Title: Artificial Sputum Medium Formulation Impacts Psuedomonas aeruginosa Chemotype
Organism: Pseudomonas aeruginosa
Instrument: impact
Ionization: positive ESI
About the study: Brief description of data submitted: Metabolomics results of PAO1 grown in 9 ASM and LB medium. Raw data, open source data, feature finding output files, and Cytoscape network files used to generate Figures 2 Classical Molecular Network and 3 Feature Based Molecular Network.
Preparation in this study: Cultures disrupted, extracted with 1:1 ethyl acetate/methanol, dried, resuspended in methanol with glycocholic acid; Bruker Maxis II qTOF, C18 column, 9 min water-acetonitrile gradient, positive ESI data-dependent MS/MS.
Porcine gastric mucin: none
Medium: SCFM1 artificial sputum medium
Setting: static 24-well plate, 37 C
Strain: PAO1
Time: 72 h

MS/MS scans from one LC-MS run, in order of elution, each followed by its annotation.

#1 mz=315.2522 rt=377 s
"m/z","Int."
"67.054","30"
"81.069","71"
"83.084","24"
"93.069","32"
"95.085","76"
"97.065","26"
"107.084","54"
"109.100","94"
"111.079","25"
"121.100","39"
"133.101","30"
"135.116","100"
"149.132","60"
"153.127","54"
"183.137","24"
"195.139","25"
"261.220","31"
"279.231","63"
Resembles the [M+H-H2O]+ spectrum of FA 18:2;O3 (m/z 311.2217); the precursor differs by +H4. Ion formula C18H35O4+. The formula is firmer than the structure.
Annotated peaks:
  67.054: C5H7+
  81.069: C6H9+
  83.084: C6H11+
  93.069: C7H9+
  95.085: C7H11+
  97.065: C6H9O+
  107.084: C8H11+
  109.100: C8H13+
  111.079: C7H11O+
  121.100: C9H13+ (loss of C9H22O4)
  133.101: C10H13+ (loss of C8H22O4)
  135.116: C10H15+ (loss of C8H20O4)
  149.132: C11H17+ (loss of C7H18O4)
  153.127: C10H17O+ (loss of C8H18O3)
  261.220: C18H29O+ (loss of 3 H2O)
  279.231: C18H31O2+ (loss of 2 H2O)

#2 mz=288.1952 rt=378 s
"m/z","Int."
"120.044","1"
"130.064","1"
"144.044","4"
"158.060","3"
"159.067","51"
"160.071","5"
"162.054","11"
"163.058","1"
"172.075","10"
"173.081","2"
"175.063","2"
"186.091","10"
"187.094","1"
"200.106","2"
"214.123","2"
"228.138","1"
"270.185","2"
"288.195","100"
The ion is C18H26NO2+. Likely class: Quinolines and derivatives. (p = 1.00).
Annotated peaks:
  144.044: C9H6NO+ (loss of C9H20O)
  158.060: C10H8NO+ (loss of C8H18O)
  159.067: C10H9NO+•
  162.054: C9H8NO2+ (loss of C9H18)
  172.075: C11H10NO+ (loss of C7H16O)
  186.091: C12H12NO+ (loss of C6H14O)
  288.195: C18H26NO2+ precursor

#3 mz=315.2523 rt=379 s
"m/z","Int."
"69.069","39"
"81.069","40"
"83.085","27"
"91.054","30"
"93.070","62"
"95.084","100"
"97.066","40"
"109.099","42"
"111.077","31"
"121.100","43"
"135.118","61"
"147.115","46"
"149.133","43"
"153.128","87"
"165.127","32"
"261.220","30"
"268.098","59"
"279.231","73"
[M+H]+ of C18H34O4. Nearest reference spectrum 8-hydroxy-8-(3-octyloxiran-2-yl)octanoic acid, CCCCCCCCC1OC1C(O)CCCCCCC(=O)O; the fit is partial, so an isomer is as likely. Could also be FA 18:1;O2. Belongs to Organic acids and derivatives > Hydroxy acids and derivatives.
Annotated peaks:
  81.069: C6H9+
  83.085: C6H11+
  91.054: C7H7+
  93.070: C7H9+
  95.084: C7H11+
  121.100: C9H13+ (loss of C9H22O4)
  147.115: C11H15+ (loss of C7H20O4)
  149.133: C11H17+ (loss of C7H18O4)
  261.220: C18H29O+ (loss of 3 H2O)
  279.231: C18H31O2+ (loss of 2 H2O)

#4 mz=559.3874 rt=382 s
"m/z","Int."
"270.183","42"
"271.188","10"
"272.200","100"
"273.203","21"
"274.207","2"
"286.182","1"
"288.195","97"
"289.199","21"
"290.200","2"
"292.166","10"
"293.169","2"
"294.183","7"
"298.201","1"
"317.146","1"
Unknown.

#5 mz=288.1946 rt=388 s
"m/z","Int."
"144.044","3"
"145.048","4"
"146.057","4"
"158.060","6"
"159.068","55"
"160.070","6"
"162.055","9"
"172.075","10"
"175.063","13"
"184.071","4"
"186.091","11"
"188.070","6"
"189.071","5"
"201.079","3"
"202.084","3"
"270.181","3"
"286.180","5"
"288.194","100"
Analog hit: a known compound | CCCCCCCCCc1c(C)c(O)c2ccccc2[n+]1[O-] | [M+H]+ | delta -14.0157 | -CH2. Formula C18H25NO2, [M+H]+. Likely change: one CH2 fewer (demethylated form or lower homolog). The link is tentative.
Annotated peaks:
  144.044: C9H6NO+ (loss of C9H20O)
  158.060: C10H8NO+ (loss of C8H18O)
  159.068: C10H9NO+•
  162.055: C9H8NO2+ (loss of C9H18)
  172.075: C11H10NO+ (loss of C7H16O)
  175.063: C10H9NO2+•
  186.091: C12H12NO+ (loss of C6H14O)
  188.070: C11H10NO2+ (loss of C7H16)
  202.084: C12H12NO2+ (loss of C6H14)
  288.194: C18H26NO2+ precursor

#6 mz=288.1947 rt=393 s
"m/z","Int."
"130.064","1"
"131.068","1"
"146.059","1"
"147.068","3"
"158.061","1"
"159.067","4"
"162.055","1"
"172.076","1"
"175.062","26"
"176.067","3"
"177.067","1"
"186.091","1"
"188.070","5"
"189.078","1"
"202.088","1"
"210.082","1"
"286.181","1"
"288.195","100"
Level 3: related to the [M+H]+ ion of 1-Methyl-2-nonylquinolin-4(1H)-one, CCCCCCCCCc1cc(=O)c2ccccc2n1C, with +O -CH2 (+1.9793 Da). So [M+H]+ of C18H25NO2. The formula is firmer than the structure.
Annotated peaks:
  130.064: C9H8N+ (loss of C9H18O2)
  146.059: C9H8NO+ (loss of C9H18O)
  159.067: C10H9NO+•
  162.055: C9H8NO2+ (loss of C9H18)
  172.076: C11H10NO+ (loss of C7H16O)
  175.062: C10H9NO2+•
  186.091: C12H12NO+ (loss of C6H14O)
  188.070: C11H10NO2+ (loss of C7H16)
  288.195: C18H26NO2+ precursor

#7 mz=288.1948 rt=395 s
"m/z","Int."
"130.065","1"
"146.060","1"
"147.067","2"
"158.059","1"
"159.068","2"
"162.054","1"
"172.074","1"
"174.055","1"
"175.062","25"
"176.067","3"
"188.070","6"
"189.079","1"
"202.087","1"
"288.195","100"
The ion is C18H26NO2+. Likely class: Quinolines and derivatives. (p = 1.00).
Annotated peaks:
  146.060: C9H8NO+ (loss of C9H18O)
  175.062: C10H9NO2+•
  188.070: C11H10NO2+ (loss of C7H16)
  288.195: C18H26NO2+ precursor

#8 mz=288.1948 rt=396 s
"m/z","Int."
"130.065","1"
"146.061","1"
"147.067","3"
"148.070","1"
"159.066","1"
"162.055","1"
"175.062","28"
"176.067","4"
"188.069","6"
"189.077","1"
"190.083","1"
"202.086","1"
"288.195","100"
The ion is C18H26NO2+. Likely class: Quinolines and derivatives. (p = 1.00).
Annotated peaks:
  146.061: C9H8NO+ (loss of C9H18O)
  175.062: C10H9NO2+•
  188.069: C11H10NO2+ (loss of C7H16)
  288.195: C18H26NO2+ precursor

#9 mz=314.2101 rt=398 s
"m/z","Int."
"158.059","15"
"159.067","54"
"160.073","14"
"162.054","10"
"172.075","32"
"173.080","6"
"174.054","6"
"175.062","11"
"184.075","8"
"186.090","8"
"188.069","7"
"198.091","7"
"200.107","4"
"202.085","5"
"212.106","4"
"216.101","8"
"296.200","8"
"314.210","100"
Level 3: related to the [M+H]+ ion of a known compound, CCCCCC=CCc1c(C)c(O)c2ccccc2[n+]1[O-], with +C2H4 (+28.0313 Da). Ion C20H28NO2+, neutral C20H27NO2. The scaffold is a hypothesis.
Annotated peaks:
  158.059: C10H8NO+ (loss of C10H20O)
  159.067: C10H9NO+•
  162.054: C9H8NO2+ (loss of C11H20)
  172.075: C11H10NO+ (loss of C9H18O)
  174.054: C10H8NO2+ (loss of C10H20)
  175.062: C10H9NO2+•
  184.075: C12H10NO+ (loss of C8H18O)
  186.090: C12H12NO+ (loss of C8H16O)
  188.069: C11H10NO2+ (loss of C9H18)
  198.091: C13H12NO+ (loss of C7H16O)
  200.107: C13H14NO+ (loss of C7H14O)
  202.085: C12H12NO2+ (loss of C8H16)
  212.106: C14H14NO+ (loss of C6H14O)
  216.101: C13H14NO2+ (loss of C7H14)
  296.200: C20H26NO+ (loss of H2O)
  314.210: C20H28NO2+ precursor

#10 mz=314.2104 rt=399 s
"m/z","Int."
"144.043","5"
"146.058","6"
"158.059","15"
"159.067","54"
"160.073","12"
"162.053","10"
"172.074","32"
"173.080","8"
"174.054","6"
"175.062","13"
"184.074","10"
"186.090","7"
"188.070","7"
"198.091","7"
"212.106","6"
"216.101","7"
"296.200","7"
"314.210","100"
Level 3: related to the [M+H]+ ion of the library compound, CCCCCC=CCc1c(C)c(O)c2ccccc2[n+]1[O-], with +C2H4 (+28.0313 Da). That gives C20H27NO2 ([M+H]+). The scaffold is a hypothesis.
Annotated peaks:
  144.043: C9H6NO+ (loss of C11H22O)
  146.058: C9H8NO+ (loss of C11H20O)
  158.059: C10H8NO+ (loss of C10H20O)
  159.067: C10H9NO+•
  162.053: C9H8NO2+ (loss of C11H20)
  172.074: C11H10NO+ (loss of C9H18O)
  174.054: C10H8NO2+ (loss of C10H20)
  175.062: C10H9NO2+•
  184.074: C12H10NO+ (loss of C8H18O)
  186.090: C12H12NO+ (loss of C8H16O)
  188.070: C11H10NO2+ (loss of C9H18)
  198.091: C13H12NO+ (loss of C7H16O)
  212.106: C14H14NO+ (loss of C6H14O)
  216.101: C13H14NO2+ (loss of C7H14)
  296.200: C20H26NO+ (loss of H2O)
  314.210: C20H28NO2+ precursor

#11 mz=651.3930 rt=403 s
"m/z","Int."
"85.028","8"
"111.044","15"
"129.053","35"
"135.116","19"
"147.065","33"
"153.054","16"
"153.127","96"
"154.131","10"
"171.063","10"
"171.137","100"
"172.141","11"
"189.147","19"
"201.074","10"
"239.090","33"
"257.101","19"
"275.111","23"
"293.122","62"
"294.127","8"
C32H59O13+; most likely C32H58O13 as [M+H]+. No structure assigned. Likely class: Fatty Acyls. (p = 1.00).
Annotated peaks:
  85.028: C4H5O2+
  111.044: C6H7O2+
  129.053: C6H9O3+
  135.116: C10H15+
  147.065: C6H11O4+
  153.054: C8H9O3+
  153.127: C10H17O+
  171.137: C10H19O2+
  189.147: C10H21O3+
  201.074: C9H13O5+
  239.090: C12H15O5+
  257.101: C12H17O6+
  275.111: C12H19O7+
  293.122: C12H21O8+
Ranked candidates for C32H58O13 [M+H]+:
  Rha-Rha-C10-C10, CCCCCCCC(CC(=O)O)OC(=O)CC(CCCCCCC)OC1OC(C)C(O)C(O)C1OC1OC(C)C(O)C(O)C1O (0.49)
  CCCCCCCC(CC(=O)O)OC(=O)CC(CCCCCCC)OC1OC(C)C(O)C(OC2OC(C)C(O)C(O)C2O)C1O (0.08)
  other (0.43)

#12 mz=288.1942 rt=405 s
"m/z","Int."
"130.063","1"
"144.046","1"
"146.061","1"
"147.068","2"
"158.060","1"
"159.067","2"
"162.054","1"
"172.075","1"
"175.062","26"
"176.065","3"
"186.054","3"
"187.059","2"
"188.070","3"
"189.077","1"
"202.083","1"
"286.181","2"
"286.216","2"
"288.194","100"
The ion is C18H26NO2+. Likely class: Quinolines and derivatives. (p = 1.00).
Annotated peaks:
  146.061: C9H8NO+ (loss of C9H18O)
  162.054: C9H8NO2+ (loss of C9H18)
  175.062: C10H9NO2+•
  188.070: C11H10NO2+ (loss of C7H16)
  288.194: C18H26NO2+ precursor

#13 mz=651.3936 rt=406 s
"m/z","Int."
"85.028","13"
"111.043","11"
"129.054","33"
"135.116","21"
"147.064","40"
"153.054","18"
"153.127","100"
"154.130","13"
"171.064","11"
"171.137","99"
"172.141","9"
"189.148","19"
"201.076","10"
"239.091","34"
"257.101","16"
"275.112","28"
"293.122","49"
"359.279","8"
C32H59O13+; most likely C32H58O13 as [M+H]+. No structure assigned. Likely class: Fatty Acyls. (p = 1.00).
Annotated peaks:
  85.028: C4H5O2+
  111.043: C6H7O2+
  129.054: C6H9O3+
  135.116: C10H15+
  147.064: C6H11O4+
  153.054: C8H9O3+
  153.127: C10H17O+
  171.064: C8H11O4+
  171.137: C10H19O2+
  189.148: C10H21O3+
  201.076: C9H13O5+
  239.091: C12H15O5+
  257.101: C12H17O6+
  275.112: C12H19O7+
  293.122: C12H21O8+
  359.279: C20H39O5+
Ranked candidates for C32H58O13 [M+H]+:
  Rha-Rha-C10-C10, CCCCCCCC(CC(=O)O)OC(=O)CC(CCCCCCC)OC1OC(C)C(O)C(O)C1OC1OC(C)C(O)C(O)C1O (0.49)
  CCCCCCCC(CC(=O)O)OC(=O)CC(CCCCCCC)OC1OC(C)C(O)C(OC2OC(C)C(O)C(O)C2O)C1O (0.08)
  other (0.43)

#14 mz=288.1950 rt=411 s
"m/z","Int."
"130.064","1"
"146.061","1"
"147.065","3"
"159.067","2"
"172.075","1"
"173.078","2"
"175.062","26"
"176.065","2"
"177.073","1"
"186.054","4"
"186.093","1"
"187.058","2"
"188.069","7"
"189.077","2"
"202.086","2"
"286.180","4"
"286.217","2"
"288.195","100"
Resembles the [M+H]+ spectrum of HMNQ (CCCCCCCCCc1[nH]c2ccccc2c(=O)c1C, m/z 286.2165); the precursor differs by +O -CH2. Ion C18H26NO2+, neutral C18H25NO2. The scaffold is a hypothesis.
Annotated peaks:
  130.064: C9H8N+ (loss of C9H18O2)
  146.061: C9H8NO+ (loss of C9H18O)
  172.075: C11H10NO+ (loss of C7H16O)
  175.062: C10H9NO2+•
  188.069: C11H10NO2+ (loss of C7H16)
  202.086: C12H12NO2+ (loss of C6H14)
  288.195: C18H26NO2+ precursor

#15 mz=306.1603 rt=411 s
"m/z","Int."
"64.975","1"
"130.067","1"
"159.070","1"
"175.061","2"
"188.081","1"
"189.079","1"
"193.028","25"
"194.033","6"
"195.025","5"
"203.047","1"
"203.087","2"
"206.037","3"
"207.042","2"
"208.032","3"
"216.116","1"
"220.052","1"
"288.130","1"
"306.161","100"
C18H25ClNO+; most likely C18H24ClNO as [M+H]+. No structure assigned. Likely class: Quinolines and derivatives. (p = 0.94).
Annotated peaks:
  193.028: C10H8ClNO+•
  206.037: C11H9ClNO+ (loss of C7H16)
  306.161: C18H25ClNO+ precursor
Ranked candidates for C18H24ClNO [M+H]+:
  CCCCCCCCCc1nc2ccccc2c(O)c1Cl (in silico) (0.07)
  CCCCCCCCCc1cc(=O)c2cccc(Cl)c2[nH]1 (in silico) (0.05)
  other (0.88)

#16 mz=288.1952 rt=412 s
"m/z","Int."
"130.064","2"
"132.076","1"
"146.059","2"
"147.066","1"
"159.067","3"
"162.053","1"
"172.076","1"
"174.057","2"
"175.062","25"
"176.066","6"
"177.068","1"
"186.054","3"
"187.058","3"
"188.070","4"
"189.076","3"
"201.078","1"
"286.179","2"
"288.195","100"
The ion is C18H26NO2+. Likely class: Quinolines and derivatives. (p = 1.00).
Annotated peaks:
  130.064: C9H8N+ (loss of C9H18O2)
  146.059: C9H8NO+ (loss of C9H18O)
  159.067: C10H9NO+•
  172.076: C11H10NO+ (loss of C7H16O)
  175.062: C10H9NO2+•
  188.070: C11H10NO2+ (loss of C7H16)
  189.076: C11H11NO2+•
  288.195: C18H26NO2+ precursor

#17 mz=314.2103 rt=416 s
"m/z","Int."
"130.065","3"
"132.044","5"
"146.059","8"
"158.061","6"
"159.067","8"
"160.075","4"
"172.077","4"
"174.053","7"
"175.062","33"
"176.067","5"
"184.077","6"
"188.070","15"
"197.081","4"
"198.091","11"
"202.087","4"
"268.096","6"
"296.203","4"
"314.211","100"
C20H28NO2+; most likely C20H27NO2 as [M+H]+. No structure assigned. Likely class: Quinolines and derivatives. (p = 0.93).
Annotated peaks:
  130.065: C9H8N+ (loss of C11H20O2)
  132.044: C8H6NO+ (loss of C12H22O)
  146.059: C9H8NO+ (loss of C11H20O)
  158.061: C10H8NO+ (loss of C10H20O)
  159.067: C10H9NO+•
  160.075: C10H10NO+ (loss of C10H18O)
  174.053: C10H8NO2+ (loss of C10H20)
  175.062: C10H9NO2+•
  188.070: C11H10NO2+ (loss of C9H18)
  198.091: C13H12NO+ (loss of C7H16O)
  314.211: C20H28NO2+ precursor
Ranked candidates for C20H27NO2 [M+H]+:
  CCCCCCCCCC=Cc1cc(=O)c2ccccc2n1O (in silico) (0.15)
  other (0.85)

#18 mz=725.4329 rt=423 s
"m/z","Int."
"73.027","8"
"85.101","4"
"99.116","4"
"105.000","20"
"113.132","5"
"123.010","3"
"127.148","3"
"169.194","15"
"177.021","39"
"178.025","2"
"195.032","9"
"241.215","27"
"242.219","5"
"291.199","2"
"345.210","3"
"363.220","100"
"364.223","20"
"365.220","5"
The ion is C36H69O10S2+. (p = 0.92).
Annotated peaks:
  73.027: C3H5O2+
  85.101: C6H13+
  105.000: C3H5O2S+
  113.132: C8H17+
  169.194: C12H25+
  177.021: C6H9O4S+
  195.032: C6H11O5S+
  241.215: C15H29O2+
  363.220: C18H35O5S+

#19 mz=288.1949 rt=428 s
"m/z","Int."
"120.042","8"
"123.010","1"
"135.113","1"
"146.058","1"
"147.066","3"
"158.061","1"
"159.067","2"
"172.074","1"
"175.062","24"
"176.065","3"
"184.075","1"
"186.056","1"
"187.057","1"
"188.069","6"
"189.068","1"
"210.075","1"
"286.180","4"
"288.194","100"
The ion is C18H26NO2+. Likely class: Quinolines and derivatives. (p = 0.98).
Annotated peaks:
  146.058: C9H8NO+ (loss of C9H18O)
  147.066: C9H9NO+•
  158.061: C10H8NO+ (loss of C8H18O)
  172.074: C11H10NO+ (loss of C7H16O)
  175.062: C10H9NO2+•
  188.069: C11H10NO2+ (loss of C7H16)
  288.194: C18H26NO2+ precursor

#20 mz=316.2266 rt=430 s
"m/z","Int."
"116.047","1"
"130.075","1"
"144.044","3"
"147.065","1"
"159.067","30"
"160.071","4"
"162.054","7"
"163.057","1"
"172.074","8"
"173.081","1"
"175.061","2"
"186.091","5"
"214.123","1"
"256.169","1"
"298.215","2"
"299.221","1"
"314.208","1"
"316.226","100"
C20H30NO2+; most likely C20H29NO2 as [M+H]+. No structure assigned. Likely class: Quinolines and derivatives. (p = 0.98).
Annotated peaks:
  144.044: C9H6NO+ (loss of C11H24O)
  159.067: C10H9NO+•
  162.054: C9H8NO2+ (loss of C11H22)
  172.074: C11H10NO+ (loss of C9H20O)
  186.091: C12H12NO+ (loss of C8H18O)
  214.123: C14H16NO+ (loss of C6H14O)
  298.215: C20H28NO+ (loss of H2O)
  316.226: C20H30NO2+ precursor
Ranked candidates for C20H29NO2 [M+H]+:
  1-hydroxy-2-undecylquinolin-4-one, CCCCCCCCCCCc1cc(=O)c2ccccc2n1O (0.47)
  other (0.53)

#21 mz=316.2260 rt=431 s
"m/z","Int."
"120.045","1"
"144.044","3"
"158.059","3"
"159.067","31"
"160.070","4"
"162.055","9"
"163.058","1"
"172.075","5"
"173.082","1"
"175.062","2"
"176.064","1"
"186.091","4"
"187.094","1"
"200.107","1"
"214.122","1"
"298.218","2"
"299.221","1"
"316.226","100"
C20H30NO2+; most likely C20H29NO2 as [M+H]+. No structure assigned. Likely class: Quinolines and derivatives. (p = 1.00).
Annotated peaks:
  144.044: C9H6NO+ (loss of C11H24O)
  158.059: C10H8NO+ (loss of C10H22O)
  159.067: C10H9NO+•
  162.055: C9H8NO2+ (loss of C11H22)
  172.075: C11H10NO+ (loss of C9H20O)
  186.091: C12H12NO+ (loss of C8H18O)
  214.122: C14H16NO+ (loss of C6H14O)
  298.218: C20H28NO+ (loss of H2O)
  316.226: C20H30NO2+ precursor
Ranked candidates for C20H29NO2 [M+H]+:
  CCCCCCCCCCCc1cc(O)c2ccccc2[n+]1[O-] (in silico) (0.13)
  other (0.87)

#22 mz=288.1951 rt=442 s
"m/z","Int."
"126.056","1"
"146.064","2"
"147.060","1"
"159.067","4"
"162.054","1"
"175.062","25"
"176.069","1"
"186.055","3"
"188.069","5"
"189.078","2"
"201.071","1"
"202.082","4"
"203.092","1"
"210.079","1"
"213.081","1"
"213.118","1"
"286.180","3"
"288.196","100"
The ion is C18H26NO2+. Likely class: Quinolines and derivatives. (p = 1.00).
Annotated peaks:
  159.067: C10H9NO+•
  162.054: C9H8NO2+ (loss of C9H18)
  175.062: C10H9NO2+•
  176.069: C10H10NO2+ (loss of C8H16)
  188.069: C11H10NO2+ (loss of C7H16)
  288.196: C18H26NO2+ precursor

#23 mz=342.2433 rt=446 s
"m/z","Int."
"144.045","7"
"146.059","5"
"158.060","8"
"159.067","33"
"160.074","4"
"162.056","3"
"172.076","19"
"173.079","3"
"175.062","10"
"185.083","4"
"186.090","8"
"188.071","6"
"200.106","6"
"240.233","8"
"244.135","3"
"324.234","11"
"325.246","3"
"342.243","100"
C22H32NO2+; most likely C22H31NO2 as [M+H]+. No structure assigned. Likely class: Quinolines and derivatives. (p = 0.91).
Annotated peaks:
  146.059: C9H8NO+ (loss of C13H24O)
  158.060: C10H8NO+ (loss of C12H24O)
  159.067: C10H9NO+•
  160.074: C10H10NO+ (loss of C12H22O)
  172.076: C11H10NO+ (loss of C11H22O)
  175.062: C10H9NO2+•
  185.083: C12H11NO+•
  186.090: C12H12NO+ (loss of C10H20O)
  188.071: C11H10NO2+ (loss of C11H22)
  200.106: C13H14NO+ (loss of C9H18O)
  342.243: C22H32NO2+ precursor

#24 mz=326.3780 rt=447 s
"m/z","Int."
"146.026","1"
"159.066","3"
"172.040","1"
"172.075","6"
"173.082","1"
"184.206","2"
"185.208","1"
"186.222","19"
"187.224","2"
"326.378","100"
[M]+ of C22H48N: Didecyl-dimethylammonium, CCCCCCCCCC[N+](C)(C)CCCCCCCCCC, or an isomer much like it. Likely class: Organonitrogen compounds. (p = 0.98).
Annotated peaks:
  184.206: C12H26N+ (loss of C10H22)
  186.222: C12H28N+ (loss of C10H20)
  326.378: C22H48N+ precursor
Ranked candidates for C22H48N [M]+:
  Didecyl-dimethylammonium, CCCCCCCCCC[N+](C)(C)CCCCCCCCCC (0.98)
  other (0.02)

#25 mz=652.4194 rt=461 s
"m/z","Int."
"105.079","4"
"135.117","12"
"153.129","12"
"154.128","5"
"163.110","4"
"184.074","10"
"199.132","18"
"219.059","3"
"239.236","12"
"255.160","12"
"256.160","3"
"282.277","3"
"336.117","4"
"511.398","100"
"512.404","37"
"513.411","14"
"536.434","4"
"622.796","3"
The ion is C32H63NO10P+. Likely class: Glycerophospholipids. (p = 0.98).
Annotated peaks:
  135.117: C10H15+
  163.110: C11H15O+
  199.132: C11H19O3+
  239.236: C16H31O+
  255.160: C14H23O4+
  511.398: C30H55O6+ (loss of C2H8NO4P)
  513.411: C30H57O6+ (loss of C2H6NO4P)

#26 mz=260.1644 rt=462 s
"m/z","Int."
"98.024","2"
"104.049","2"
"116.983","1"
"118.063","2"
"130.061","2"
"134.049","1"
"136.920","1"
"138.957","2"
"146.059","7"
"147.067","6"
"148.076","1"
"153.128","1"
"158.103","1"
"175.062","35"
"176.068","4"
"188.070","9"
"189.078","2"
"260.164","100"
Putatively 2-heptyl-3-hydroxy-4(1H)-Quinolone (C16H21NO2, [M+H]+): CCCCCCCc1[nH]c2ccccc2c(=O)c1O. Belongs to Quinolines and derivatives.
Annotated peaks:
  104.049: C7H6N+ (loss of C9H16O2)
  146.059: C9H8NO+ (loss of C7H14O)
  147.067: C9H9NO+•
  175.062: C10H9NO2+•
  188.070: C11H10NO2+ (*CCc1[nH]c2ccccc2c(=O)c1O)
  260.164: C16H22NO2+ precursor

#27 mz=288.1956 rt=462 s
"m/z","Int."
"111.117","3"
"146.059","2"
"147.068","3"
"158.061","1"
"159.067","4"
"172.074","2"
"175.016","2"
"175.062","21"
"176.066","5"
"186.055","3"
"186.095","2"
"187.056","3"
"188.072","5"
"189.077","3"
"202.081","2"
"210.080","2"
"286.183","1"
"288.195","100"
The ion is C18H26NO2+. Likely class: Quinolines and derivatives. (p = 1.00).
Annotated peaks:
  111.117: C8H15+ (loss of C10H11NO2)
  146.059: C9H8NO+ (loss of C9H18O)
  147.068: C9H9NO+•
  158.061: C10H8NO+ (loss of C8H18O)
  159.067: C10H9NO+•
  172.074: C11H10NO+ (loss of C7H16O)
  175.062: C10H9NO2+•
  189.077: C11H11NO2+•
  288.195: C18H26NO2+ precursor

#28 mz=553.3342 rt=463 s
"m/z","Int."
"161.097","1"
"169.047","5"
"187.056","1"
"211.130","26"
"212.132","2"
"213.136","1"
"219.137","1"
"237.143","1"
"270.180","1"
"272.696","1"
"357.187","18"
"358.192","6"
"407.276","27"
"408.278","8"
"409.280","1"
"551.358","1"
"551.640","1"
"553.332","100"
C28H50NaO9+; most likely C28H50O9 as [M+Na]+. No structure assigned. Likely class: Fatty Acyls. (p = 0.97).
Annotated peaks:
  169.047: C6H10NaO4+
  187.056: C6H12NaO5+
  211.130: C10H20NaO3+
  219.137: C14H19O2+
  237.143: C12H22NaO3+
  407.276: C22H40NaO5+ (loss of C6H10O4)
  553.332: C28H50NaO9+ precursor
Ranked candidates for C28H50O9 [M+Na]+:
  CCCCCCC=CCC(CC(=O)OC(CCCCCCC)CC(=O)O)OC1OC(C)C(O)C(O)C1O (0.12)
  CCCCCCCC=CC(CC(=O)O)OC(=O)CC(CCCCCCC)OC1OC(C)C(O)C(O)C1O (in silico) (0.11)
  other (0.77)

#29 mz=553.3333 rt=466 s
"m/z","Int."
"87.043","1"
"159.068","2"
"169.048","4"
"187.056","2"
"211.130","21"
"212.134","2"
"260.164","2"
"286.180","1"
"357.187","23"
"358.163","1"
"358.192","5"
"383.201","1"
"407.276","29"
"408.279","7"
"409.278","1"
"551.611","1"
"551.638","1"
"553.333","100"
C28H50NaO9+; most likely C28H50O9 as [M+Na]+. No structure assigned. Likely class: Fatty Acyls. (p = 0.97).
Annotated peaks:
  187.056: C6H12NaO5+
  211.130: C10H20NaO3+
  383.201: C18H32NaO7+ (loss of C10H18O2)
  407.276: C22H40NaO5+ (loss of C6H10O4)
  553.333: C28H50NaO9+ precursor
Ranked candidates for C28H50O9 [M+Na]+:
  CCCCCCC=CCC(CC(=O)OC(CCCCCCC)CC(=O)O)OC1OC(C)C(O)C(O)C1O (0.12)
  CCCCCCCC=CC(CC(=O)O)OC(=O)CC(CCCCCCC)OC1OC(C)C(O)C(O)C1O (in silico) (0.11)
  other (0.77)
